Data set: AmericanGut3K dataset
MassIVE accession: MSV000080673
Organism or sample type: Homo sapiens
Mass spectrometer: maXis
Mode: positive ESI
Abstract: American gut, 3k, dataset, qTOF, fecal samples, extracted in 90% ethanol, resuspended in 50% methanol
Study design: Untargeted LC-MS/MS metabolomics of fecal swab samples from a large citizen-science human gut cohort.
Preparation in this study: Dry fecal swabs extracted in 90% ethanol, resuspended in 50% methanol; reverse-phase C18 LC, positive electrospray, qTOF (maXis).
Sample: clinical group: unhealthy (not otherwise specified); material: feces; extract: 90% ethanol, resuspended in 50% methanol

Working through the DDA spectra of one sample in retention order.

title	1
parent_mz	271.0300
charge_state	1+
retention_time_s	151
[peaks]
92.0484=0.14 <C6H6N+>
108.0426=0.15 <C4H4N4+•>
116.0261=0.07
156.0098=1.00 <C4H4N4OS+•>
157.0119=0.08
271.0301=0.52 <C9H11N4O2S2+ (precursor)>
END
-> [M+H]+, C9H10N4O2S2, Cc1nnc(NS(=O)(=O)c2ccc(N)cc2)s1, sulfamethizole [level 2] A positional isomer or stereoisomer could give the same spectrum. Compound class: Benzene and substituted derivatives.

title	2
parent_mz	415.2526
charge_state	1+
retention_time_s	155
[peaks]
87.0420=0.05
89.0585=0.95 <C4H9O2+>
133.0837=0.95
134.0869=0.07
177.1101=0.57
178.1135=0.05
221.1364=0.20
327.2041=0.06
371.2281=0.09 <C16H35O9+ loss of C2H4O>
415.2524=1.00 <C18H39O10+ (precursor)>
END
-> [M+H]+ of Nonaethylene glycol (C18H38O10); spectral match. C(COCCOCCO)OCCOCCOCCOCCOCCOCCO Regioisomers cannot be ruled out by MS2. Belongs to Organic oxygen compounds > Organooxygen compounds.

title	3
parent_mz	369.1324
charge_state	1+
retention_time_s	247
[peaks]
97.0623=0.07
145.0244=0.33
149.0604=0.12 <C9H9O2+>
155.0632=0.06
171.0110=0.08
175.0745=0.07 <C11H11O2+>
177.0535=1.00 <C10H9O3+>
177.0909=0.06 <C11H13O2+>
211.0677=0.13
229.9240=0.07
245.0766=0.08
253.0917=0.14
320.1519=0.09
367.1661=0.11
END
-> Ion C21H21O6+, likely [M+H]+ of C21H20O6; structure open. Class: Cinnamic acids and derivatives.

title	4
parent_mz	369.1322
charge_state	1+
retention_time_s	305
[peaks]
117.0324=0.08 <C8H5O+>
145.0272=0.33 <C9H5O2+>
151.0345=0.06
151.0729=0.06
161.0574=0.17
175.0734=0.10
177.0528=1.00
178.0568=0.10
219.0637=0.14 <C12H11O4+>
225.0882=0.07
245.0781=0.16
253.0843=0.09 <C16H13O3+>
285.1098=0.49 <C17H17O4+ loss of C4H4O2>
369.1310=0.80 <C21H21O6+ (precursor)>
END
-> Neutral formula C21H20O6 ([M+H]+); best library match curcumin, SMILES COc1cc(C=CC(=O)CC(=O)C=Cc2ccc(O)c(OC)c2)ccc1O. Alternative with the same formula: COc1cc(C=CC(=O)C=C(O)C=Cc2ccc(O)c(OC)c2)ccc1O. Class: Phenylpropanoids and polyketides / Diarylheptanoids.

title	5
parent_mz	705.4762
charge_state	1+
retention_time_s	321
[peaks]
131.0846=0.12 <C10H11+>
171.1405=0.13
215.1789=0.14
352.1482=0.10
357.1436=0.10
357.2806=1.00 <C19H35F2N4+>
370.1389=0.11
409.2380=0.11
439.2695=0.10 <C23H32FN8+>
569.2806=0.11
598.3497=0.11
604.2451=0.10
647.3362=0.12
674.9670=0.11
END
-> Level 4: C40H58F2N8O | [M+H]+.

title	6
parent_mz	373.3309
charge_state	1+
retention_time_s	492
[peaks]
92.0565=0.08
163.0356=0.10
175.0345=0.07
175.1110=0.10
259.1247=0.08
267.2666=0.18 <C18H35O+>
268.2721=0.10
285.0113=0.10
285.2831=0.06
300.0522=0.07
311.2926=1.00 <C20H39O2+ loss of C2H6O2>
312.3003=0.15
355.0665=0.12
370.3338=0.08
END
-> Ion C22H45O4+, likely [M+H]+ of C22H44O4; structure open. Class: Fatty Acyls.
Structure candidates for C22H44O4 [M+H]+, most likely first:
  2-(2-hydroxyethoxy)ethyl octadecanoate, CCCCCCCCCCCCCCCCCC(=O)OCCOCCO (46%)
  2-(2-hydroxyethoxy)ethyl 16-methylheptadecanoate, CC(C)CCCCCCCCCCCCCCC(=O)OCCOCCO (16%)
  2-(2-hydroxyethoxy)ethyl 2-octyldecanoate, CCCCCCCCC(CCCCCCCC)C(=O)OCCOCCO (5%)
  something else (33%)
